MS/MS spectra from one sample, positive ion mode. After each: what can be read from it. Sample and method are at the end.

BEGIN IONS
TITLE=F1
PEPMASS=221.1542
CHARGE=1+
119.0858 28 C9H11+
133.1013 28 C10H13+
159.1169 20 C12H15+
161.0961 23 C11H13O+
161.1325 22 C12H17+
175.1483 57 C13H19+
193.1588 18 C13H21O+
203.1432 22 C14H19O+
219.1381 26
221.1536 100 C14H21O2+ precursor
END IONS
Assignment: Composition C14H21O2+; not identified further. (p = 1.00). Observed at 580 s.

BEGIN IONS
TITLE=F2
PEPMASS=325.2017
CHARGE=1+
57.0706 100 C4H9+
79.0549 27 C6H7+
95.0861 24 C7H11+
135.0442 28 C8H7O2+
153.0548 44 C8H9O3+
165.0912 27 C10H13O2+
167.0704 72 C9H11O3+
223.1325 29 C13H19O3+
269.1384 68 C14H21O5+
325.1995 48 C18H29O5+ precursor
END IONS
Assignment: Composition C18H29O5+; not identified further. (p = 0.99). Observed at 580 s.

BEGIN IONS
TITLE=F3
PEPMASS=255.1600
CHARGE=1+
81.0705 15 C6H9+
95.0861 18 C7H11+
107.0859 17 C8H11+
123.0807 13 C8H11O+
149.1326 18 C11H17+
167.1431 100 C11H19O+
235.1693 23
237.1486 44 C14H21O3+
253.1798 48
255.1590 66 C14H23O4+ precursor
END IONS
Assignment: Ion C14H23O4+, likely [M+H]+ of C14H22O4; structure open. (p = 0.94). Observed at 581 s.

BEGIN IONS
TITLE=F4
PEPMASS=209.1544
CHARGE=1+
93.0704 14 C7H9+
95.0861 17 C7H11+
97.0653 21 C6H9O+
107.0860 17 C8H11+
121.1015 14 C9H13+
125.0599 27 C7H9O2+
149.0962 16 C10H13O+
149.1326 23 C11H17+
191.1432 15 C13H19O+
209.1537 100 C13H21O2+ precursor
END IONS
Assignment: Composition C13H21O2+; not identified further. (p = 1.00). Observed at 581 s.

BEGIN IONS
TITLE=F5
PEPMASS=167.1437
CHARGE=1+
81.0705 15 C6H9+
83.0497 59 C5H7O+
93.0704 21 C7H9+
95.0860 17 C7H11+
97.0653 28 C6H9O+
107.0859 36 C8H11+
109.1016 14 C8H13+
121.1014 18 C9H13+
165.1275 27
167.1431 100 C11H19O+ precursor
END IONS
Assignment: Composition C11H19O+; not identified further. (p = 1.00) Co-elutes with F3, which gives this ion as a fragment: possibly formed in the source. Observed at 581 s.

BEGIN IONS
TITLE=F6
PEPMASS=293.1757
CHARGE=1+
81.0705 22 C6H9+
95.0861 24 C7H11+
107.0860 17 C8H11+
109.1016 16 C8H13+
119.0858 16 C9H11+
133.1013 18 C10H13+
265.1799 56 C16H25O3+
273.1850 20
291.1958 25
293.1745 100 C17H25O4+ precursor
END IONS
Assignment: Composition C17H25O4+; not identified further. (p = 1.00). Observed at 582 s.

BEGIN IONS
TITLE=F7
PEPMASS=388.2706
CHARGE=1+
95.0861 26 C7H11+
121.1014 26 C9H13+
133.1013 23 C10H13+
243.1745 22 C17H23O+
261.1850 100 C17H25O2+
275.2006 31 C18H27O2+
307.1902 70 C18H27O4+
329.1738 22
339.2164 30 C19H31O5+
357.1690 21
END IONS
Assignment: Ion C20H38NO6+, likely [M+NH4]+ of C20H34O6; structure open. (p = 0.99). Observed at 582 s.

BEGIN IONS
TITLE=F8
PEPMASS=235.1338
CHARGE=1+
81.0705 15 C6H9+
93.0704 17 C7H9+
95.0860 17 C7H11+
107.0859 22 C8H11+
119.0858 20 C9H11+
123.0443 100 C7H7O2+
133.1013 18 C10H13+
161.1325 29 C12H17+
189.1275 19 C13H17O+
235.1328 38 C14H19O3+ precursor
END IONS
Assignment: Composition C14H19O3+; not identified further. (p = 1.00). Observed at 583 s.

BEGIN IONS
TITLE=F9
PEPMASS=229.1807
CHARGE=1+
69.0706 15 C5H9+
81.0705 25 C6H9+
83.0861 20 C6H11+
95.0860 60 C7H11+
109.1015 23 C8H13+
121.1014 19 C9H13+
151.1482 40 C11H19+
161.1325 25 C12H17+
197.1537 20 C12H21O2+
215.1643 100 C12H23O3+
END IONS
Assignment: Ion C13H25O3+, likely [M+H]+ of C13H24O3; structure open. Likely class: Fatty Acyls. (p = 0.98). Observed at 583 s.

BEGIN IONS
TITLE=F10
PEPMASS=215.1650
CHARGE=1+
69.0706 27 C5H9+
81.0705 46 C6H9+
83.0861 34 C6H11+
95.0860 100 C7H11+
109.1015 33 C8H13+
121.1014 33 C9H13+
151.1482 51 C11H19+
161.1325 32 C12H17+
197.1536 18
215.1642 97 C12H23O3+ precursor
END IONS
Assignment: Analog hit: Dodecanedioic acid | O=C(O)CCCCCCCCCCC(=O)O | [M+H-H2O]+ | delta +2.0157 | +H2. 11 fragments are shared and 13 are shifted. Ion formula C12H23O3+. Treat the relationship as a lead only. May be an in-source fragment of F9. Observed at 583 s.

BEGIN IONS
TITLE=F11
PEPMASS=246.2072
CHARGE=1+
81.0705 10 C6H9+
95.0860 22 C7H11+
151.1482 17 C11H19+
161.1325 12 C12H17+
185.1326 9
187.1119 10
197.1537 17 C12H21O2+
215.1643 100 C12H23O3+
216.1677 12
229.1799 11 C13H25O3+
END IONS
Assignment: Ion C13H28NO3+, likely [M+NH4]+ of C13H24O3; structure open. (p = 0.93). Observed at 583 s.
Candidates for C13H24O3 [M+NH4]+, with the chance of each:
  methyl 11-oxododecanoate, COC(=O)CCCCCCCCCC(C)=O (0.12)
  none of these (0.88)

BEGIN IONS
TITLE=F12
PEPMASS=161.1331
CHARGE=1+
81.0705 6 C6H9+
91.0548 10 C7H7+
93.0704 9 C7H9+
105.0703 27 C8H9+
119.0858 32 C9H11+
131.0857 5 C10H11+
133.0649 7
133.1013 31 C10H13+
159.1170 22
161.1325 100 C12H17+ precursor
END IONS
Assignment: Composition C12H17+; not identified further. (p = 0.99). Observed at 584 s.

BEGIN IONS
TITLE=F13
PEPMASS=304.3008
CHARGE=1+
81.0705 8 C6H9+
91.0548 35 C7H7+
136.1122 36 C9H14N+
161.0962 8
173.0963 9
212.2375 9 C14H30N+
243.1382 9
287.1645 10
302.3051 11
304.2995 100 C21H38N+ precursor
END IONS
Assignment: Composition C21H38N+; not identified further. (p = 0.99). Observed at 584 s.

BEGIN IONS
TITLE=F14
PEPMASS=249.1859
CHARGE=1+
95.0861 8 C7H11+
133.1013 10 C10H13+
147.1169 10 C11H15+
163.1482 11 C12H19+
173.1326 10 C13H17+
189.1639 9 C14H21+
203.1796 11 C15H23+
213.1639 24 C16H21+
231.1745 19 C16H23O+
249.1849 100 C16H25O2+ precursor
END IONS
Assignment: Composition C16H25O2+; not identified further. (p = 1.00). Observed at 584 s.

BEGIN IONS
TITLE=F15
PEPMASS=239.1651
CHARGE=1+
81.0705 16 C6H9+
95.0861 18 C7H11+
109.0652 16 C7H9O+
119.0858 13 C9H11+
197.1537 47 C12H21O2+
211.1120 14
221.1537 26 C14H21O2+
237.1275 14
237.1487 20
239.1642 100 C14H23O3+ precursor
END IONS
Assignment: Composition C14H23O3+; not identified further. (p = 1.00). Observed at 585 s.

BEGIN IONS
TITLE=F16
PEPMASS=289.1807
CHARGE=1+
81.0705 17 C6H9+
95.0860 17 C7H11+
119.0858 20 C9H11+
133.1013 20 C10H13+
145.1013 18 C11H13+
159.1169 17 C12H15+
229.1225 23 C15H17O2+
271.1694 24 C18H23O2+
287.1642 20
289.1795 100 C18H25O3+ precursor
END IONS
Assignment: Composition C18H25O3+; not identified further. (p = 0.98). Observed at 586 s.

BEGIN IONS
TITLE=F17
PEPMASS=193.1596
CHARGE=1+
95.0860 18 C7H11+
105.0703 16 C8H9+
107.0859 18 C8H11+
119.0858 24 C9H11+
121.1014 17 C9H13+
133.1013 40 C10H13+
135.1169 21 C10H15+
147.1169 19 C11H15+
175.1482 28 C13H19+
193.1588 100 C13H21O+ precursor
END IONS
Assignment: Composition C13H21O+; not identified further. (p = 1.00). Observed at 586 s.

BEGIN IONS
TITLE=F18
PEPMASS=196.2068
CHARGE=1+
55.0550 13 C4H7+
67.0549 11 C5H7+
69.0706 13 C5H9+
81.0705 19 C6H9+
83.0861 11 C6H11+
95.0860 28 C7H11+
109.1015 14 C8H13+
121.1014 11
135.1169 14
196.2060 100 C13H26N+ precursor
END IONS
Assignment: Composition C13H26N+; not identified further. (p = 0.90). Observed at 587 s.

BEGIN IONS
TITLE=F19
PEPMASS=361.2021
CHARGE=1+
81.0705 27 C6H9+
95.0860 28 C7H11+
107.0859 28 C8H11+
121.1014 33 C9H13+
159.1169 29 C12H15+
247.1331 26 C15H19O3+
293.1744 33 C17H25O4+
301.1794 30 C19H25O3+
329.1739 28 C20H25O4+
361.1998 100 C21H29O5+ precursor
END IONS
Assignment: Composition C21H29O5+; not identified further. (p = 0.99). Observed at 587 s.

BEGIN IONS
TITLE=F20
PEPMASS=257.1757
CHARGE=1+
95.0860 20 C7H11+
109.1015 15 C8H13+
119.0858 21 C9H11+
137.0961 15 C9H13O+
175.1482 49 C13H19+
193.1588 27 C13H21O+
203.1431 16 C14H19O+
221.1537 24 C14H21O2+
239.1641 18 C14H23O3+
257.1746 100 C14H25O4+ precursor
END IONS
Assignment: Composition C14H25O4+; not identified further. Likely class: Fatty Acyls. (p = 1.00). Observed at 588 s.

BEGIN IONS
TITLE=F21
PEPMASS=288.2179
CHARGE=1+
95.0860 8 C7H11+
119.0858 9 C9H11+
175.1482 22 C13H19+
193.1588 14 C13H21O+
203.1431 8 C14H19O+
221.1537 17 C14H21O2+
239.1642 20 C14H23O3+
257.1746 100 C14H25O4+
258.1781 14
271.1906 9 C15H27O4+
END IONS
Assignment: Composition C15H30NO4+; not identified further. (p = 1.00). Observed at 588 s.

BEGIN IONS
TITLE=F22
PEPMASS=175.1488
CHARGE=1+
81.0705 6 C6H9+
91.0547 7 C7H7+
93.0704 7 C7H9+
105.0703 10 C8H9+
119.0858 22 C9H11+
131.0857 6 C10H11+
133.1012 24 C10H13+
147.1169 13 C11H15+
173.1326 10
175.1482 100 C13H19+ precursor
END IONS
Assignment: Composition C13H19+; not identified further. (p = 1.00). Observed at 588 s.
Candidates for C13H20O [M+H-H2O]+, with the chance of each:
  2,5,5-trimethyl-1,3,6,7-tetrahydronaphthalen-2-ol, CC1(O)CC=C2C(=CCCC2(C)C)C1 (0.12)
  CC1=CC2=CC(O)CC(C)(C)C2CC1 (in silico) (0.03)
  none of these (0.85)

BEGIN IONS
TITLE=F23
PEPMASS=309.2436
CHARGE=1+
71.0862 84 C5H11+
81.0705 40 C6H9+
93.0704 35 C7H9+
99.0809 74 C6H11O+
119.0858 38 C9H11+
121.1014 33 C9H13+
151.1118 48 C10H15O+
163.1118 33 C11H15O+
277.2163 100 C18H29O2+
309.2418 40 C19H33O3+ precursor
END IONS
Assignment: Composition C19H33O3+; not identified further. (p = 1.00). Observed at 589 s.

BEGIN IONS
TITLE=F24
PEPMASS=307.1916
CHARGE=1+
71.0862 18 C5H11+
81.0705 16 C6H9+
95.0861 15 C7H11+
99.0809 16 C6H11O+
151.1119 16 C10H15O+
233.1537 30 C15H21O2+
275.1642 100 C17H23O3+
276.1679 17
277.2162 26
307.1897 45 C18H27O4+ precursor
END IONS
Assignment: Composition C18H27O4+; not identified further. (p = 1.00). Observed at 590 s.

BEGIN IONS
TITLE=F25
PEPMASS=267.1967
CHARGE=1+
95.0860 46 C7H11+
111.0444 45 C6H7O2+
135.0805 59 C9H11O+
181.1588 73 C12H21O+
191.1431 61 C13H19O+
195.1382 54 C12H19O2+
219.1381 100 C14H19O2+
237.1486 62 C14H21O3+
255.1591 75
267.1954 93 C16H27O3+ precursor
END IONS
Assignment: Composition C16H27O3+; not identified further. (p = 1.00). Observed at 591 s.

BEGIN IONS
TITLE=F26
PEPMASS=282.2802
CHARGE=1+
69.0706 8 C5H9+
81.0706 10 C6H9+
83.0862 7 C6H11+
95.0861 13 C7H11+
109.1016 8 C8H13+
121.1015 7 C9H13+
222.1855 12
252.2687 9 C17H34N+
264.2689 8 C18H34N+
282.2793 100 C18H36NO+ precursor
END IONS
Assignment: Composition C18H36NO+; not identified further. (p = 1.00). Observed at 591 s.

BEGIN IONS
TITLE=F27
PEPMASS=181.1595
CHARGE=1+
69.0706 14 C5H9+
81.0705 17 C6H9+
83.0498 63 C5H7O+
93.0704 13 C7H9+
95.0860 18 C7H11+
97.0653 32 C6H9O+
107.0860 18 C8H11+
113.9640 15
121.1015 20 C9H13+
181.1588 100 C12H21O+ precursor
END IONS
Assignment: Composition C12H21O+; not identified further. (p = 1.00). Observed at 592 s.

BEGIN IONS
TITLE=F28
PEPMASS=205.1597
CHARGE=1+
107.0859 12 C8H11+
121.1014 14 C9H13+
131.0857 12 C10H11+
133.1013 12 C10H13+
145.1013 29 C11H13+
147.1168 14 C11H15+
159.1169 13 C12H15+
187.1482 38 C14H19+
203.1432 16
205.1588 100 C14H21O+ precursor
END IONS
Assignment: Composition C14H21O+; not identified further. (p = 1.00). Observed at 592 s.

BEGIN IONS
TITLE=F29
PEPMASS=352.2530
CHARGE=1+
69.0706 10 C5H9+
81.0705 16 C6H9+
83.0862 10 C6H11+
95.0861 19 C7H11+
109.1015 14 C8H13+
124.0066 52 C2H6NO3S+
252.2691 12 C17H34N+
334.2409 100 C17H36NO3S+
335.2440 21
352.2516 44 C17H38NO4S+ precursor
END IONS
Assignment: Ion C17H38NO4S+, likely [M+H]+ of C17H37NO4S; structure open. Likely class: Organic sulfonic acids and derivatives. (p = 0.92). Observed at 593 s.
Candidates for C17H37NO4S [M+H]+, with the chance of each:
  Capnine, CC(C)CCCCCCCCCCCC(O)C(N)CS(=O)(=O)O (0.30)
  CCCCCCCCCCCCCCC(O)C(N)CS(=O)(=O)O (in silico) (0.08)
  none of these (0.62)

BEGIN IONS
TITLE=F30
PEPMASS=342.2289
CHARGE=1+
57.0706 32 C4H9+
149.0963 40 C10H13O+
191.1068 28
229.1588 41 C16H21O+
247.1695 42 C16H23O2+
257.1538 29 C17H21O2+
275.1643 97 C17H23O3+
279.1956 100 C17H27O3+
293.1748 82 C17H25O4+
325.2006 79 C18H29O5+
END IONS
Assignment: Ion C18H32NO5+, likely [M+NH4]+ of C18H28O5; structure open. (p = 0.95). Observed at 593 s.

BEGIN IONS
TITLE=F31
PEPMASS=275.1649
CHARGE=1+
121.1014 19 C9H13+
133.1013 20 C10H13+
137.0598 53 C8H9O2+
149.0962 28 C10H13O+
215.1432 23 C15H19O+
229.1588 34 C16H21O+
257.1536 25 C17H21O2+
273.1851 22
273.3258 24
275.1642 100 C17H23O3+ precursor
END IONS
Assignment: Composition C17H23O3+; not identified further. (p = 0.99). Observed at 593 s.

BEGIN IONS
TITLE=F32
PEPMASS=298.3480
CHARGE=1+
57.0706 3 C4H9+
71.0863 3 C5H11+
72.0815 1 C4H10N+
102.1281 1 C6H16N+
109.1015 1
186.2218 14 C12H28N+
187.2253 2
239.1432 1
280.3000 1
298.3468 100 C20H44N+ precursor
END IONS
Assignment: Composition C20H44N+; not identified further. Likely class: Organonitrogen compounds. (p = 1.00). Observed at 594 s.

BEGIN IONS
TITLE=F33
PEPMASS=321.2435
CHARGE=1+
81.0705 30 C6H9+
93.0704 20 C7H9+
95.0860 29 C7H11+
107.0859 19 C8H11+
109.0651 29 C7H9O+
121.1014 22 C9H13+
165.1275 29 C11H17O+
289.1798 38
289.2161 62 C19H29O2+
321.2420 100 C20H33O3+ precursor
END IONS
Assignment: Composition C20H33O3+; not identified further. (p = 1.00). Observed at 595 s.

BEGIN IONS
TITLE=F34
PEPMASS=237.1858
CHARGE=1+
67.0549 82 C5H7+
81.0705 85 C6H9+
93.0704 30 C7H9+
95.0860 100 C7H11+
107.0859 35 C8H11+
109.1015 47 C8H13+
121.1014 61 C9H13+
187.1482 71 C14H19+
205.1588 29 C14H21O+
237.1847 30 C15H25O2+ precursor
END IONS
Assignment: Composition C15H25O2+; not identified further. (p = 1.00). Observed at 595 s.

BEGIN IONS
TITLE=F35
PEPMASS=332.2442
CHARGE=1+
95.0861 25 C7H11+
121.1014 18 C9H13+
187.1483 55 C14H19+
189.1638 21 C14H21+
196.2062 27 C13H26N+
205.1589 42 C14H21O+
207.1743 17 C14H23O+
237.1850 100 C15H25O2+
251.1640 21 C15H23O3+
283.1903 27 C16H27O4+
END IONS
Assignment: Composition C17H34NO5+; not identified further. (p = 1.00). Observed at 596 s.

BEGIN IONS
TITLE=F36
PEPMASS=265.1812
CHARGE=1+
81.0705 63 C6H9+
93.0704 33 C7H9+
95.0861 69 C7H11+
107.0860 34 C8H11+
109.1016 44 C8H13+
121.1015 43 C9H13+
131.0857 34 C10H11+
187.1483 39 C14H19+
233.1538 52 C15H21O2+
265.1790 100 C16H25O3+ precursor
END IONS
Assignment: Composition C16H25O3+; not identified further. (p = 1.00). Observed at 596 s.

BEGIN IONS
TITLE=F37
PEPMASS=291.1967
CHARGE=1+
81.0705 24 C6H9+
95.0861 20 C7H11+
107.0860 19 C8H11+
109.1016 19 C8H13+
121.1014 21 C9H13+
133.1013 20 C10H13+
273.1851 23 C18H25O2+
289.1798 20
289.2162 23
291.1955 100 C18H27O3+ precursor
END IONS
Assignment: Composition C18H27O3+; not identified further. (p = 1.00). Observed at 596 s.

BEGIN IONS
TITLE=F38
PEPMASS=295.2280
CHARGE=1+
67.0550 13 C5H7+
81.0706 19 C6H9+
95.0861 20 C7H11+
109.1017 18 C8H13+
133.1013 13 C10H13+
165.1276 20 C11H17O+
263.1644 15
277.2165 42 C18H29O2+
293.2109 22
295.2269 100 C18H31O3+ precursor
END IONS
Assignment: Composition C18H31O3+; not identified further. (p = 1.00). Observed at 597 s.

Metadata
Listed for the study as a whole: Synechococcus, environmental samples
MS platform: Q Exactive HF-X
Preparation in this study: Solid-phase extracted (PPL) marine DOM samples; LC-MS/MS on Q Exactive HF-X, positive ionisation, MS2 acquisition.
Sample metadata: method: positive mode, MS2, Q Exactive HF-X
Dataset: DOM Interlab-LCMS 2021 - lab 18
